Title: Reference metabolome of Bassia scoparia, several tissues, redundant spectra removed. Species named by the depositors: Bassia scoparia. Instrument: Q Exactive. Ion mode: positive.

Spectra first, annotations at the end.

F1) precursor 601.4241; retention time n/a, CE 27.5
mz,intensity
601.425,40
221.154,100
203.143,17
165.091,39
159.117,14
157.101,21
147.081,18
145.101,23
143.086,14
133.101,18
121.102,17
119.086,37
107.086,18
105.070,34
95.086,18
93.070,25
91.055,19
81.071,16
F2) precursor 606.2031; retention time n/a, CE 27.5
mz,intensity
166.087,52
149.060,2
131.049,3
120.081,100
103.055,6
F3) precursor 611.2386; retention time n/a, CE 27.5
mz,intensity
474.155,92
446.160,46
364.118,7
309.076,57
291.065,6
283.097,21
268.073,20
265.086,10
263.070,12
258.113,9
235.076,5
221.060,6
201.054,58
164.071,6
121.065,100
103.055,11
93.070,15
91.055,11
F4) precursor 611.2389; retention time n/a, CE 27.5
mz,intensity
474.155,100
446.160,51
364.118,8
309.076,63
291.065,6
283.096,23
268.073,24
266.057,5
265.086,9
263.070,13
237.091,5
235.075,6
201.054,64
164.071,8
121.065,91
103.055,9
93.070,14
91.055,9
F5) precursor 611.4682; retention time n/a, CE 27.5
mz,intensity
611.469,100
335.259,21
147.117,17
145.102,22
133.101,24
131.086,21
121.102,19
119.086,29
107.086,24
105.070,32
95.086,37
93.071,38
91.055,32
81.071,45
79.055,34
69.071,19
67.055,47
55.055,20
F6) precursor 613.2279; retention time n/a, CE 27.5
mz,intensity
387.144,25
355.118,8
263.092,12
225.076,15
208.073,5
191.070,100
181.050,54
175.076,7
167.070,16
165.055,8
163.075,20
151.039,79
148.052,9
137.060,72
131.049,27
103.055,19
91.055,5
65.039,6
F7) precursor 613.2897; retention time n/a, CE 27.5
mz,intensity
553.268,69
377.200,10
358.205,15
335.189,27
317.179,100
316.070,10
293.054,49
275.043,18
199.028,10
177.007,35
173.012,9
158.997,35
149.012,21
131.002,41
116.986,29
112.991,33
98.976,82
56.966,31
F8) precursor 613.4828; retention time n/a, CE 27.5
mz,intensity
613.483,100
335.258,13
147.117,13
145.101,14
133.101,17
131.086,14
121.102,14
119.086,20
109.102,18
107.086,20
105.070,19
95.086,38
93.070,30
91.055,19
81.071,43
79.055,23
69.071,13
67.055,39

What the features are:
F1 (601.4241): The ion is C40H57O4+. Likely class: Prenol lipids.
Peaks: 81.071 C6H9+; 91.055 C7H7+; 93.070 C7H9+; 95.086 C7H11+; 105.070 C8H9+; 107.086 C8H11+; 119.086 C9H11+; 121.102 C9H13+; 133.101 C10H13+; 143.086 C11H11+; 145.101 C11H13+; 147.081 C10H11O+; 157.101 C12H13+; 159.117 C12H15+; 165.091 C10H13O2+; 203.143 C14H19O+; 221.154 C14H21O2+; 601.425 C40H57O4+ precursor
F2 (606.2031): Precursor ion composition C25H36NO16+; no structure assigned.
Peaks: 103.055 C8H7+; 166.087 C9H12NO2+
F3 (611.2386): C35H35N2O8+; most likely C35H34N2O8 as [M+H]+. No structure assigned.
Peaks: 91.055 C7H7+; 93.070 C7H9+; 103.055 C8H7+; 121.065 C8H9O+; 164.071 C9H10NO2+; 221.060 C15H9O2+; 235.076 C16H11O2+; 258.113 C15H16NO3+; 263.070 C17H11O3+; 265.086 C17H13O3+; 268.073 C16H12O4+•; 283.097 C17H15O4+; 291.065 C18H11O4+; 309.076 C18H13O5+; 364.118 C21H18NO5+; 446.160 C26H24NO6+; 474.155 C27H24NO7+
F4 (611.2389): C35H35N2O8+; most likely C35H34N2O8 as [M+H]+. No structure assigned.
Peaks: 91.055 C7H7+; 93.070 C7H9+; 103.055 C8H7+; 121.065 C8H9O+; 164.071 C9H10NO2+; 235.075 C16H11O2+; 237.091 C16H13O2+; 263.070 C17H11O3+; 265.086 C17H13O3+; 268.073 C16H12O4+•; 283.096 C17H15O4+; 291.065 C18H11O4+; 309.076 C18H13O5+; 364.118 C21H18NO5+; 446.160 C26H24NO6+; 474.155 C27H24NO7+
F5 (611.4682): The ion is C39H63O5+.
Peaks: 55.055 C4H7+; 67.055 C5H7+; 69.071 C5H9+; 79.055 C6H7+; 81.071 C6H9+; 91.055 C7H7+; 93.071 C7H9+; 95.086 C7H11+; 105.070 C8H9+; 107.086 C8H11+; 119.086 C9H11+; 121.102 C9H13+; 131.086 C10H11+; 133.101 C10H13+; 145.102 C11H13+; 147.117 C11H15+; 335.259 C21H35O3+; 611.469 C39H63O5+ precursor
F6 (613.2279): Level 3: related to the [M+H]+ ion of HDPP-syringaresinol, COc1cc(C(=O)C(CO)Oc2c(OC)cc(C3OCC4C(c5cc(OC)c(O)c(OC)c5)OCC34)cc2OC)cc(OC)c1O, with -CH2O (-30.0106 Da). Ion C32H37O12+, neutral C32H36O12. The scaffold is a hypothesis.
Peaks: 103.055 C8H7+; 131.049 C9H7O+; 137.060 C8H9O2+; 151.039 C8H7O3+; 163.075 C10H11O2+; 165.055 C9H9O3+; 167.070 C9H11O3+; 175.076 C11H11O2+; 181.050 C9H9O4+; 191.070 C11H11O3+; 225.076 C11H13O5+; 263.092 C14H15O5+; 355.118 C20H19O6+; 387.144 C21H23O7+
F7 (613.2897): No confident match or formula.
F8 (613.4828): C39H65O5+; most likely C39H64O5 as [M+H]+. No structure assigned. Likely class: Glycerolipids.
Peaks: 67.055 C5H7+; 69.071 C5H9+; 79.055 C6H7+; 81.071 C6H9+; 91.055 C7H7+; 93.070 C7H9+; 95.086 C7H11+; 105.070 C8H9+; 107.086 C8H11+; 109.102 C8H13+; 119.086 C9H11+; 121.102 C9H13+; 131.086 C10H11+; 133.101 C10H13+; 145.101 C11H13+; 147.117 C11H15+; 335.258 C21H35O3+; 613.483 C39H65O5+ precursor
